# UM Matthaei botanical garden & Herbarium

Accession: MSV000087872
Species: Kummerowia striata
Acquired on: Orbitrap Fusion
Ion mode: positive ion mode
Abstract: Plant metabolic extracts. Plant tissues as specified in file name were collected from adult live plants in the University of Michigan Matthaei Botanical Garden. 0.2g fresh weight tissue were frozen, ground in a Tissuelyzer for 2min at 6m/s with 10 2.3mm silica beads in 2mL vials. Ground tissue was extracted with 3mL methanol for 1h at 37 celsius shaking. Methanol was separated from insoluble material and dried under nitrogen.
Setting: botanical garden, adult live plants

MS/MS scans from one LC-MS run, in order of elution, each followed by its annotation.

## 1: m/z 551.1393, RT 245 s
mz 395.076 abund 77 / mz 407.076 abund 61 C22H15O8+ / mz 413.086 abund 43 C21H17O9+ / mz 425.087 abund 79 C22H17O9+ / mz 443.098 abund 44 C22H19O10+ / mz 449.087 abund 43 C24H17O9+ / mz 479.097 abund 37 C25H19O10+ / mz 485.107 abund 37 C24H21O11+ / mz 497.108 abund 100 C25H21O11+ / mz 515.118 abund 49 C25H23O12+
-> Ion C25H27O14+, likely [M+H]+ of C25H26O14; structure open. Class: Flavonoids. Estimated probability 0.99.
Chance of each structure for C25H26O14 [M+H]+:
  6,8-Di-C-arabionopyranosylluteolin, O=c1cc(-c2ccc(O)c(O)c2)oc2c(C3OCC(O)C(O)C3O)c(O)c(C3OCC(O)C(O)C3O)c(O)c12: 0.20
  not listed: 0.80

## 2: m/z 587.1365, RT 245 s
mz 467.094 abund 9 C22H20NaO10+ / mz 479.095 abund 7 C23H20NaO10+ / mz 491.096 abund 3 / mz 497.105 abund 12 C23H22NaO11+ / mz 509.105 abund 9 C24H22NaO11+ / mz 527.118 abund 4 / mz 533.107 abund 5 / mz 551.116 abund 17 / mz 569.126 abund 63 C26H26NaO13+ / mz 587.137 abund 100 precursor
-> C26H28O14, [M+Na]+: Schaftoside or an isomer (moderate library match). O=c1cc(-c2ccc(O)cc2)oc2c(C3OCC(O)C(O)C3O)c(O)c(C3OC(CO)C(O)C(O)C3O)c(O)c12 Alternative with the same formula: Isoschaftoside (O=c1cc(-c2ccc(O)cc2)oc2c(C3OC(CO)C(O)C(O)C3O)c(O)c(C3OCC(O)C(O)C3O)c(O)c12). (Phenylpropanoids and polyketides > Flavonoids)

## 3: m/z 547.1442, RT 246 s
mz 325.070 abund 36 C18H13O6+ / mz 379.081 abund 100 C21H15O7+ / mz 397.092 abund 80 C21H17O8+ / mz 433.092 abund 36 C24H17O8+ / mz 451.102 abund 59 C24H19O9+ / mz 457.113 abund 39 C23H21O10+ / mz 469.113 abund 56 C24H21O10+ / mz 493.112 abund 36 C26H21O10+ / mz 511.123 abund 42 C26H23O11+ / mz 529.134 abund 39 C26H25O12+
-> The ion is C26H27O13+. Estimated probability 1.00.

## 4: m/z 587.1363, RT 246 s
mz 467.095 abund 18 C22H20NaO10+ / mz 479.095 abund 16 C23H20NaO10+ / mz 491.092 abund 6 / mz 497.105 abund 23 C23H22NaO11+ / mz 509.105 abund 19 C24H22NaO11+ / mz 527.118 abund 6 / mz 533.106 abund 9 / mz 551.116 abund 25 / mz 569.126 abund 84 C26H26NaO13+ / mz 587.137 abund 100 precursor
-> Formula C26H28O14, ion [M+Na]+. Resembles Schaftoside (O=c1cc(-c2ccc(O)cc2)oc2c(C3OCC(O)C(O)C3O)c(O)c(C3OC(CO)C(O)C(O)C3O)c(O)c12) but not peak for peak; possibly an isomer. Alternative with the same formula: Isoschaftoside (O=c1cc(-c2ccc(O)cc2)oc2c(C3OC(CO)C(O)C(O)C3O)c(O)c(C3OCC(O)C(O)C3O)c(O)c12).

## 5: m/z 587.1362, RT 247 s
mz 437.083 abund 6 C21H18NaO9+ / mz 467.095 abund 18 C22H20NaO10+ / mz 479.095 abund 16 C23H20NaO10+ / mz 491.096 abund 7 / mz 497.106 abund 23 / mz 509.107 abund 17 / mz 533.105 abund 10 / mz 551.116 abund 24 / mz 569.126 abund 84 C26H26NaO13+ / mz 587.137 abund 100 precursor
-> [M+Na]+ of C26H28O14. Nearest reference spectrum Schaftoside, O=c1cc(-c2ccc(O)cc2)oc2c(C3OCC(O)C(O)C3O)c(O)c(C3OC(CO)C(O)C(O)C3O)c(O)c12; the fit is partial, so an isomer is as likely. Alternative with the same formula: Isoschaftoside (O=c1cc(-c2ccc(O)cc2)oc2c(C3OC(CO)C(O)C(O)C3O)c(O)c(C3OCC(O)C(O)C3O)c(O)c12). Class: Phenylpropanoids and polyketides > Flavonoids.

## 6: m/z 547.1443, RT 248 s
mz 379.081 abund 100 C21H15O7+ / mz 397.092 abund 86 C21H17O8+ / mz 409.092 abund 33 C22H17O8+ / mz 433.091 abund 35 C24H17O8+ / mz 451.102 abund 54 C24H19O9+ / mz 457.113 abund 40 C23H21O10+ / mz 469.113 abund 55 C24H21O10+ / mz 493.114 abund 35 C26H21O10+ / mz 511.124 abund 51 C26H23O11+ / mz 529.135 abund 44 C26H25O12+
-> The ion is C26H27O13+. Class: Flavonoids. Estimated probability 1.00.

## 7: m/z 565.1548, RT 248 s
mz 325.070 abund 50 C18H13O6+ / mz 337.071 abund 32 C19H13O6+ / mz 379.081 abund 84 / mz 391.081 abund 49 / mz 397.091 abund 55 C21H17O8+ / mz 409.091 abund 100 / mz 427.102 abund 84 C22H19O9+ / mz 451.103 abund 29 C24H19O9+ / mz 511.124 abund 62 C26H23O11+ / mz 529.133 abund 35 C26H25O12+
-> Level 2: Isoschaftoside | C26H28O14 | [M+H]+ | C1(O)C(O)COC(c2c(O)c(C3OC(CO)C(O)C(O)C3O)c3oc(-c4ccc(O)cc4)cc(=O)c3c2O)C1O The isomer Schaftoside (O=c1cc(-c2ccc(O)cc2)oc2c(C3OCC(O)C(O)C3O)c(O)c(C3OC(CO)C(O)C(O)C3O)c(O)c12) fits about as well.

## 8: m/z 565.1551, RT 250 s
mz 325.071 abund 36 C18H13O6+ / mz 337.071 abund 22 C19H13O6+ / mz 379.081 abund 63 / mz 391.081 abund 56 / mz 409.092 abund 100 / mz 427.102 abund 96 C22H19O9+ / mz 481.113 abund 28 C25H21O10+ / mz 493.113 abund 23 C26H21O10+ / mz 511.124 abund 62 C26H23O11+ / mz 529.134 abund 30 C26H25O12+
-> Neutral formula C26H28O14 ([M+H]+); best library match Isoschaftoside, SMILES O=c1cc(-c2ccc(O)cc2)oc2c(C3OC(CO)C(O)C(O)C3O)c(O)c(C3OCC(O)C(O)C3O)c(O)c12. Alternative with the same formula: Schaftoside (O=c1cc(-c2ccc(O)cc2)oc2c(C3OCC(O)C(O)C3O)c(O)c(C3OC(CO)C(O)C(O)C3O)c(O)c12).

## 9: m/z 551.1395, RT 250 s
mz 395.076 abund 73 / mz 407.076 abund 63 C22H15O8+ / mz 413.086 abund 47 C21H17O9+ / mz 425.087 abund 84 C22H17O9+ / mz 443.097 abund 48 C22H19O10+ / mz 449.087 abund 40 C24H17O9+ / mz 467.097 abund 47 C24H19O10+ / mz 485.108 abund 58 C24H21O11+ / mz 497.107 abund 100 C25H21O11+ / mz 515.119 abund 63 C25H23O12+
-> Ion C25H27O14+, likely [M+H]+ of C25H26O14; structure open. Class: Flavonoids. Estimated probability 0.99.
Chance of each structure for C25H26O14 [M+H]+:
  6,8-Di-C-arabionopyranosylluteolin, O=c1cc(-c2ccc(O)c(O)c2)oc2c(C3OCC(O)C(O)C3O)c(O)c(C3OCC(O)C(O)C3O)c(O)c12: 0.20
  not listed: 0.80

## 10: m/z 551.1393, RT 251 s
mz 395.076 abund 82 / mz 407.077 abund 68 C22H15O8+ / mz 413.085 abund 53 / mz 425.086 abund 92 C22H17O9+ / mz 443.099 abund 50 C22H19O10+ / mz 449.086 abund 48 C24H17O9+ / mz 467.097 abund 49 C24H19O10+ / mz 485.107 abund 58 C24H21O11+ / mz 497.108 abund 100 C25H21O11+ / mz 515.118 abund 70 C25H23O12+
-> Ion C25H27O14+, likely [M+H]+ of C25H26O14; structure open. Estimated probability 0.99.
Chance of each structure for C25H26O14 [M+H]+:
  6,8-Di-C-arabionopyranosylluteolin, O=c1cc(-c2ccc(O)c(O)c2)oc2c(C3OCC(O)C(O)C3O)c(O)c(C3OCC(O)C(O)C3O)c(O)c12: 0.20
  not listed: 0.80

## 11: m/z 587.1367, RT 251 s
mz 437.085 abund 6 C21H18NaO9+ / mz 467.094 abund 16 C22H20NaO10+ / mz 479.094 abund 14 C23H20NaO10+ / mz 497.105 abund 20 C23H22NaO11+ / mz 509.106 abund 16 C24H22NaO11+ / mz 527.115 abund 6 C24H24NaO12+ / mz 533.106 abund 8 / mz 551.115 abund 24 / mz 569.127 abund 100 C26H26NaO13+ / mz 587.137 abund 89 precursor
-> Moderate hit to Schaftoside, O=c1cc(-c2ccc(O)cc2)oc2c(C3OCC(O)C(O)C3O)c(O)c(C3OC(CO)C(O)C(O)C3O)c(O)c12; C26H28O14 as [M+Na]+. The formula is firmer than the structure. Could also be Isoschaftoside (O=c1cc(-c2ccc(O)cc2)oc2c(C3OC(CO)C(O)C(O)C3O)c(O)c(C3OCC(O)C(O)C3O)c(O)c12).

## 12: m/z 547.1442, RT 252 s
mz 325.070 abund 48 C18H13O6+ / mz 379.081 abund 95 C21H15O7+ / mz 391.081 abund 50 / mz 397.092 abund 83 C21H17O8+ / mz 409.092 abund 100 C22H17O8+ / mz 427.102 abund 58 C22H19O9+ / mz 451.102 abund 52 C24H19O9+ / mz 469.113 abund 52 C24H21O10+ / mz 511.123 abund 78 C26H23O11+ / mz 529.133 abund 50 C26H25O12+
-> The ion is C26H27O13+. Class: Flavonoids. Estimated probability 1.00.

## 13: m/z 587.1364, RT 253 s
mz 437.083 abund 6 C21H18NaO9+ / mz 467.094 abund 13 C22H20NaO10+ / mz 479.095 abund 13 C23H20NaO10+ / mz 491.095 abund 6 / mz 497.106 abund 17 C23H22NaO11+ / mz 509.106 abund 16 / mz 533.102 abund 8 / mz 551.118 abund 18 / mz 569.127 abund 100 C26H26NaO13+ / mz 587.137 abund 82 precursor
-> Formula C26H28O14, ion [M+Na]+. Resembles Schaftoside (O=c1cc(-c2ccc(O)cc2)oc2c(C3OCC(O)C(O)C3O)c(O)c(C3OC(CO)C(O)C(O)C3O)c(O)c12) but not peak for peak; possibly an isomer. The spectrum does not separate it from Isoschaftoside (O=c1cc(-c2ccc(O)cc2)oc2c(C3OC(CO)C(O)C(O)C3O)c(O)c(C3OCC(O)C(O)C3O)c(O)c12). (Phenylpropanoids and polyketides / Flavonoids)

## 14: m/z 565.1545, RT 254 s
mz 325.070 abund 41 C18H13O6+ / mz 379.081 abund 98 / mz 391.081 abund 57 / mz 397.092 abund 69 C21H17O8+ / mz 409.092 abund 97 / mz 427.102 abund 100 C22H19O9+ / mz 481.113 abund 54 C25H21O10+ / mz 493.113 abund 43 C26H21O10+ / mz 511.124 abund 83 C26H23O11+ / mz 529.133 abund 44 C26H25O12+
-> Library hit: Isoschaftoside; C26H28O14; [M+H]+; c1c(-c2ccc(O)cc2)oc2c(C3OC(CO)C(O)C(O)C3O)c(O)c(C3OCC(O)C(O)C3O)c(O)c2c1=O. Ambiguous: Schaftoside (O=c1cc(-c2ccc(O)cc2)oc2c(C3OCC(O)C(O)C3O)c(O)c(C3OC(CO)C(O)C(O)C3O)c(O)c12) fits too.

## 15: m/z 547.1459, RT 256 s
mz 325.071 abund 48 C18H13O6+ / mz 379.081 abund 81 C21H15O7+ / mz 397.092 abund 100 C21H17O8+ / mz 409.092 abund 68 C22H17O8+ / mz 421.092 abund 47 C23H17O8+ / mz 457.110 abund 43 / mz 481.112 abund 47 C25H21O10+ / mz 493.112 abund 78 C26H21O10+ / mz 511.125 abund 82 C26H23O11+ / mz 529.133 abund 61 C26H25O12+
-> The ion is C26H27O13+. Class: Flavonoids. Estimated probability 1.00.

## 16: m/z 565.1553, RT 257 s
mz 283.060 abund 61 C16H11O5+ / mz 313.070 abund 100 C17H13O6+ / mz 337.070 abund 73 C19H13O6+ / mz 361.070 abund 9 / mz 367.081 abund 53 C20H15O7+ / mz 379.081 abund 48 / mz 397.092 abund 55 C21H17O8+ / mz 409.091 abund 10 / mz 415.102 abund 52 C21H19O9+ / mz 433.113 abund 51 C21H21O10+
-> Schaftoside, O=c1cc(-c2ccc(O)cc2)oc2c(C3OCC(O)C(O)C3O)c(O)c(C3OC(CO)C(O)C(O)C3O)c(O)c12 or a close isomer (C26H28O14, [M+H]+). Estimated probability 0.95.
Chance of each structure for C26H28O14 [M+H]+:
  Schaftoside, O=c1cc(-c2ccc(O)cc2)oc2c(C3OCC(O)C(O)C3O)c(O)c(C3OC(CO)C(O)C(O)C3O)c(O)c12: 0.27
  Isoschaftoside, O=c1cc(-c2ccc(O)cc2)oc2c(C3OC(CO)C(O)C(O)C3O)c(O)c(C3OCC(O)C(O)C3O)c(O)c12: 0.18
  O=c1c(C2OCC(O)C(O)C2O)c(-c2ccc(O)cc2)oc2cc(O)c(C3OC(CO)C(O)C(O)C3O)c(O)c12: 0.04
  not listed: 0.51

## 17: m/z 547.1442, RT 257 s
mz 325.070 abund 47 C18H13O6+ / mz 379.081 abund 88 C21H15O7+ / mz 391.081 abund 51 / mz 397.091 abund 100 C21H17O8+ / mz 409.092 abund 59 C22H17O8+ / mz 457.109 abund 44 / mz 481.115 abund 47 C25H21O10+ / mz 493.114 abund 64 C26H21O10+ / mz 511.124 abund 81 C26H23O11+ / mz 529.133 abund 56 C26H25O12+
-> The ion is C26H27O13+. Estimated probability 1.00.

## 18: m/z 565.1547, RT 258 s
mz 283.060 abund 54 / mz 313.070 abund 90 / mz 337.071 abund 76 C19H13O6+ / mz 367.081 abund 49 C20H15O7+ / mz 379.081 abund 100 / mz 397.091 abund 89 C21H17O8+ / mz 409.092 abund 45 / mz 415.102 abund 53 C21H19O9+ / mz 433.114 abund 52 / mz 511.123 abund 40 C26H23O11+
-> Formula C26H28O14, ion [M+H]+. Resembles Schaftoside (O=c1cc(-c2ccc(O)cc2)oc2c(C3OCC(O)C(O)C3O)c(O)c(C3OC(CO)C(O)C(O)C3O)c(O)c12) but not peak for peak; possibly an isomer. The spectrum does not separate it from Isoschaftoside (O=c1cc(-c2ccc(O)cc2)oc2c(C3OC(CO)C(O)C(O)C3O)c(O)c(C3OCC(O)C(O)C3O)c(O)c12).

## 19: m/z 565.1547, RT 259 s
mz 337.070 abund 43 C19H13O6+ / mz 379.081 abund 100 / mz 391.081 abund 41 / mz 397.090 abund 55 C21H17O8+ / mz 409.092 abund 85 / mz 427.103 abund 74 C22H19O9+ / mz 481.113 abund 39 C25H21O10+ / mz 493.114 abund 43 C26H21O10+ / mz 511.124 abund 93 C26H23O11+ / mz 529.135 abund 62 C26H25O12+
-> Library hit: Isoschaftoside; C26H28O14; [M+H]+; O=c1cc(-c2ccc(O)cc2)oc2c(C3OC(CO)C(O)C(O)C3O)c(O)c(C3OCC(O)C(O)C3O)c(O)c12. Could also be Schaftoside (O=c1cc(-c2ccc(O)cc2)oc2c(C3OCC(O)C(O)C3O)c(O)c(C3OC(CO)C(O)C(O)C3O)c(O)c12).

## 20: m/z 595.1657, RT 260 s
mz 287.055 abund 9 C15H11O6+ / mz 313.070 abund 59 C17H13O6+ / mz 343.081 abund 100 C18H15O7+ / mz 367.081 abund 68 C20H15O7+ / mz 391.083 abund 9 / mz 397.091 abund 47 C21H17O8+ / mz 409.092 abund 42 / mz 427.102 abund 45 C22H19O9+ / mz 445.113 abund 45 C22H21O10+ / mz 463.123 abund 45 C22H23O11+
-> The ion is C27H31O15+. Class: Flavonoids. Estimated probability 1.00.

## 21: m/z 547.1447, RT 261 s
mz 325.071 abund 33 C18H13O6+ / mz 379.080 abund 36 C21H15O7+ / mz 391.081 abund 67 / mz 409.092 abund 100 C22H17O8+ / mz 427.102 abund 51 C22H19O9+ / mz 481.112 abund 47 C25H21O10+ / mz 493.114 abund 40 C26H21O10+ / mz 511.123 abund 79 C26H23O11+ / mz 529.137 abund 25 C26H25O12+ / mz 547.144 abund 69 precursor
-> The ion is C26H27O13+. Estimated probability 1.00.

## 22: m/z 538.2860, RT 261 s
mz 83.050 abund 6 C5H7O+ / mz 97.029 abund 5 C5H5O2+ / mz 115.039 abund 14 C5H7O3+ / mz 133.050 abund 18 C5H9O4+ / mz 151.112 abund 14 C10H15O+ / mz 167.143 abund 12 C11H19O+ / mz 181.122 abund 6 C11H17O2+ / mz 191.143 abund 5 C13H19O+ / mz 209.154 abund 100 C13H21O2+ / mz 227.166 abund 4 C13H23O3+
-> Ion C24H44NO12+, likely [M+NH4]+ of C24H40O12; structure open. Estimated probability 0.98.

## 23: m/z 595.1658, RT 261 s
mz 73.029 abund 9 C3H5O2+ / mz 313.070 abund 57 C17H13O6+ / mz 343.081 abund 100 C18H15O7+ / mz 367.081 abund 67 C20H15O7+ / mz 391.081 abund 8 / mz 397.092 abund 45 C21H17O8+ / mz 409.092 abund 33 / mz 427.102 abund 43 C22H19O9+ / mz 445.113 abund 52 C22H21O10+ / mz 463.123 abund 44 C22H23O11+
-> The ion is C27H31O15+. Class: Flavonoids. Estimated probability 1.00.

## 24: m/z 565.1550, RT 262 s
mz 337.071 abund 36 C19H13O6+ / mz 379.080 abund 100 / mz 391.080 abund 39 / mz 397.092 abund 44 C21H17O8+ / mz 409.092 abund 81 / mz 427.102 abund 72 C22H19O9+ / mz 481.113 abund 41 C25H21O10+ / mz 493.113 abund 38 C26H21O10+ / mz 511.124 abund 82 C26H23O11+ / mz 529.134 abund 45 C26H25O12+
-> [M+H]+, C26H28O14, O=c1cc(-c2ccc(O)cc2)oc2c(C3OC(CO)C(O)C(O)C3O)c(O)c(C3OCC(O)C(O)C3O)c(O)c12, Isoschaftoside [level 2] Could also be Schaftoside (O=c1cc(-c2ccc(O)cc2)oc2c(C3OCC(O)C(O)C3O)c(O)c(C3OC(CO)C(O)C(O)C3O)c(O)c12).

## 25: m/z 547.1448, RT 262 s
mz 379.081 abund 89 C21H15O7+ / mz 391.081 abund 41 / mz 397.091 abund 90 C21H17O8+ / mz 409.092 abund 46 C22H17O8+ / mz 427.102 abund 56 C22H19O9+ / mz 433.091 abund 50 C24H17O8+ / mz 451.102 abund 79 C24H19O9+ / mz 481.113 abund 61 C25H21O10+ / mz 493.112 abund 62 C26H21O10+ / mz 511.123 abund 100 C26H23O11+
-> The ion is C26H27O13+. Class: Flavonoids. Estimated probability 1.00.

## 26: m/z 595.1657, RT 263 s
mz 271.061 abund 16 C15H11O5+ / mz 287.055 abund 46 C15H11O6+ / mz 313.070 abund 58 C17H13O6+ / mz 343.082 abund 100 C18H15O7+ / mz 367.080 abund 70 C20H15O7+ / mz 397.091 abund 50 C21H17O8+ / mz 409.093 abund 45 / mz 427.103 abund 48 C22H19O9+ / mz 445.115 abund 45 C22H21O10+ / mz 463.123 abund 49 C22H23O11+
-> The ion is C27H31O15+. Estimated probability 1.00.

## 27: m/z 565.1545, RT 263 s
mz 379.081 abund 82 / mz 391.081 abund 36 / mz 397.091 abund 45 C21H17O8+ / mz 409.092 abund 63 / mz 427.103 abund 72 C22H19O9+ / mz 457.113 abund 33 / mz 481.114 abund 30 C25H21O10+ / mz 493.114 abund 42 C26H21O10+ / mz 511.124 abund 100 C26H23O11+ / mz 529.134 abund 57 C26H25O12+
-> [M+H]+ of Isoschaftoside (C26H28O14); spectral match. O=c1cc(-c2ccc(O)cc2)oc2c(C3OC(CO)C(O)C(O)C3O)c(O)c(C3OCC(O)C(O)C3O)c(O)c12 The spectrum does not separate it from Schaftoside (O=c1cc(-c2ccc(O)cc2)oc2c(C3OCC(O)C(O)C3O)c(O)c(C3OC(CO)C(O)C(O)C3O)c(O)c12).

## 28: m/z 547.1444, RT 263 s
mz 379.081 abund 64 C21H15O7+ / mz 391.082 abund 30 / mz 397.091 abund 60 C21H17O8+ / mz 409.091 abund 44 C22H17O8+ / mz 427.102 abund 54 C22H19O9+ / mz 451.103 abund 43 C24H19O9+ / mz 481.112 abund 54 C25H21O10+ / mz 493.112 abund 47 C26H21O10+ / mz 511.123 abund 100 C26H23O11+ / mz 529.135 abund 29 C26H25O12+
-> The ion is C26H27O13+. Class: Flavonoids. Estimated probability 1.00.

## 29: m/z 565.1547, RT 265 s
mz 325.070 abund 38 C18H13O6+ / mz 379.081 abund 100 / mz 391.081 abund 59 / mz 397.092 abund 45 C21H17O8+ / mz 409.091 abund 95 / mz 427.102 abund 83 C22H19O9+ / mz 457.113 abund 39 / mz 493.114 abund 43 C26H21O10+ / mz 511.123 abund 95 C26H23O11+ / mz 529.135 abund 48 C26H25O12+
-> [M+H]+ of Isoschaftoside (C26H28O14); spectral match. c1(-c2ccc(O)cc2)cc(=O)c2c(O)c(C3OCC(O)C(O)C3O)c(O)c(C3OC(CO)C(O)C(O)C3O)c2o1 Alternative with the same formula: Schaftoside (O=c1cc(-c2ccc(O)cc2)oc2c(C3OCC(O)C(O)C3O)c(O)c(C3OC(CO)C(O)C(O)C3O)c(O)c12).

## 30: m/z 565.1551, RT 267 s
mz 325.071 abund 46 C18H13O6+ / mz 337.071 abund 41 C19H13O6+ / mz 379.081 abund 97 / mz 391.083 abund 65 / mz 397.093 abund 60 C21H17O8+ / mz 409.092 abund 99 / mz 427.101 abund 84 C22H19O9+ / mz 493.111 abund 42 C26H21O10+ / mz 511.124 abund 100 C26H23O11+ / mz 529.134 abund 58 C26H25O12+
-> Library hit: Isoschaftoside; C26H28O14; [M+H]+; O=c1cc(-c2ccc(O)cc2)oc2c(C3OC(CO)C(O)C(O)C3O)c(O)c(C3OCC(O)C(O)C3O)c(O)c12. Could also be Schaftoside (O=c1cc(-c2ccc(O)cc2)oc2c(C3OCC(O)C(O)C3O)c(O)c(C3OC(CO)C(O)C(O)C3O)c(O)c12).

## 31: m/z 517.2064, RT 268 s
mz 123.044 abund 100 C7H7O2+ / mz 147.044 abund 12 C9H7O2+ / mz 165.055 abund 9 C9H9O3+ / mz 177.055 abund 10 C10H9O3+ / mz 221.117 abund 42 C13H17O3+ / mz 233.117 abund 22 C14H17O3+ / mz 299.091 abund 82 C17H15O5+ / mz 355.153 abund 76 C21H23O5+ / mz 409.092 abund 8 / mz 481.114 abund 11
-> The ion is C27H33O10+. Class: Isoflavonoids. Estimated probability 0.96.

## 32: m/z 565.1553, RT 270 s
mz 147.044 abund 100 C9H7O2+ / mz 271.060 abund 29 C15H11O5+ / mz 379.081 abund 57 / mz 391.081 abund 42 / mz 397.090 abund 27 / mz 409.092 abund 58 / mz 427.102 abund 50 C22H19O9+ / mz 493.111 abund 29 C26H21O10+ / mz 511.123 abund 59 C26H23O11+ / mz 529.131 abund 27
-> Isoschaftoside, O=c1cc(-c2ccc(O)cc2)oc2c(C3OC(CO)C(O)C(O)C3O)c(O)c(C3OCC(O)C(O)C3O)c(O)c12 or a close isomer (C26H28O14, [M+H]+). Class: Flavonoids. Estimated probability 0.95.
Chance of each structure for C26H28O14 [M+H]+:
  Isoschaftoside, O=c1cc(-c2ccc(O)cc2)oc2c(C3OC(CO)C(O)C(O)C3O)c(O)c(C3OCC(O)C(O)C3O)c(O)c12: 0.31
  Schaftoside, O=c1cc(-c2ccc(O)cc2)oc2c(C3OCC(O)C(O)C3O)c(O)c(C3OC(CO)C(O)C(O)C3O)c(O)c12: 0.27
  Apigenin 6-C-glucoside 8-C-arabinoside, O=c1cc(-c2ccc(O)cc2)oc2c(C3OC(CO)C(O)C3O)c(O)c(C3OC(CO)C(O)C(O)C3O)c(O)c12: 0.04
  O=c1c(C2OCC(O)C(O)C2O)c(-c2ccc(O)cc2)oc2cc(O)c(C3OC(CO)C(O)C(O)C3O)c(O)c12: 0.03
  not listed: 0.35

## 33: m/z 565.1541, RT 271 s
mz 147.044 abund 62 / mz 325.071 abund 42 C18H13O6+ / mz 379.082 abund 87 / mz 391.081 abund 47 / mz 397.091 abund 36 C21H17O8+ / mz 409.092 abund 100 / mz 427.102 abund 87 C22H19O9+ / mz 481.115 abund 40 C25H21O10+ / mz 511.124 abund 97 C26H23O11+ / mz 529.136 abund 47 C26H25O12+
-> Neutral formula C26H28O14 ([M+H]+); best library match Isoschaftoside, SMILES O=c1cc(-c2ccc(O)cc2)oc2c(C3OC(CO)C(O)C(O)C3O)c(O)c(C3OCC(O)C(O)C3O)c(O)c12. Could also be Schaftoside (O=c1cc(-c2ccc(O)cc2)oc2c(C3OCC(O)C(O)C3O)c(O)c(C3OC(CO)C(O)C(O)C3O)c(O)c12).

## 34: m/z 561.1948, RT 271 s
mz 61.075 abund 2 / mz 365.121 abund 4 C16H22NaO8+ / mz 366.128 abund 22 C16H23NaO8+• / mz 531.186 abund 17 C25H32NaO11+ / mz 561.192 abund 100 precursor
-> Ion C26H34NaO12+, likely [M+Na]+ of C26H34O12; structure open. Estimated probability 0.93.
Chance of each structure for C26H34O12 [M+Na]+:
  COc1cc(C(=O)C(CO)Oc2ccc(CCCOC3OC(CO)C(O)C(O)C3O)cc2OC)ccc1O (in silico): 0.14
  not listed: 0.86

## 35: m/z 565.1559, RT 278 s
mz 271.060 abund 100 C15H11O5+ / mz 287.057 abund 15 / mz 313.071 abund 28 C17H13O6+ / mz 337.070 abund 23 C19H13O6+ / mz 379.081 abund 29 / mz 397.092 abund 20 C21H17O8+ / mz 409.093 abund 19 / mz 427.103 abund 21 C22H19O9+ / mz 433.117 abund 15 / mz 511.124 abund 16 C26H23O11+
-> Ion C26H29O14+, likely [M+H]+ of C26H28O14; structure open. Estimated probability 0.96.

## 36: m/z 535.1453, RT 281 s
mz 73.029 abund 7 C3H5O2+ / mz 283.060 abund 26 C16H11O5+ / mz 313.070 abund 25 C17H13O6+ / mz 337.070 abund 54 C19H13O6+ / mz 349.070 abund 11 / mz 367.081 abund 100 C20H15O7+ / mz 385.091 abund 27 C20H17O8+ / mz 391.081 abund 5 / mz 403.102 abund 60 C20H19O9+ / mz 481.113 abund 4
-> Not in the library, but it fragments like Isovitexin 2''-O-arabinoside (O=c1cc(-c2ccc(O)cc2)oc2cc(O)c(C3OC(CO)C(O)C(O)C3OC3OCC(O)C(O)C3O)c(O)c12) offset by -30.0106 = -CH2O. That gives C25H26O13 ([M+H]+). The scaffold is a hypothesis.

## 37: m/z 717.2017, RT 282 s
mz 85.029 abund 3 / mz 137.060 abund 2 / mz 287.055 abund 8 C15H11O6+ / mz 299.055 abund 100 C16H11O6+ / mz 336.886 abund 3 / mz 336.919 abund 4 / mz 393.096 abund 42 C22H17O7+ / mz 420.880 abund 3 / mz 450.169 abund 2 / mz 555.147 abund 13 C28H27O12+
-> Ion C34H37O17+, likely [M+H]+ of C34H36O17; structure open. Estimated probability 0.98.

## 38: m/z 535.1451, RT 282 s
mz 73.029 abund 6 C3H5O2+ / mz 283.060 abund 28 C16H11O5+ / mz 313.070 abund 24 C17H13O6+ / mz 337.070 abund 54 C19H13O6+ / mz 349.070 abund 10 / mz 367.081 abund 100 C20H15O7+ / mz 385.091 abund 30 C20H17O8+ / mz 403.102 abund 67 C20H19O9+ / mz 481.116 abund 4 / mz 499.118 abund 4
-> Level 3: related to the [M+H]+ ion of Isovitexin 2''-O-arabinoside, O=c1cc(-c2ccc(O)cc2)oc2cc(O)c(C3OC(CO)C(O)C(O)C3OC3OCC(O)C(O)C3O)c(O)c12, with -CH2O (-30.0106 Da). That gives C25H26O13 ([M+H]+). Treat the relationship as a lead only.
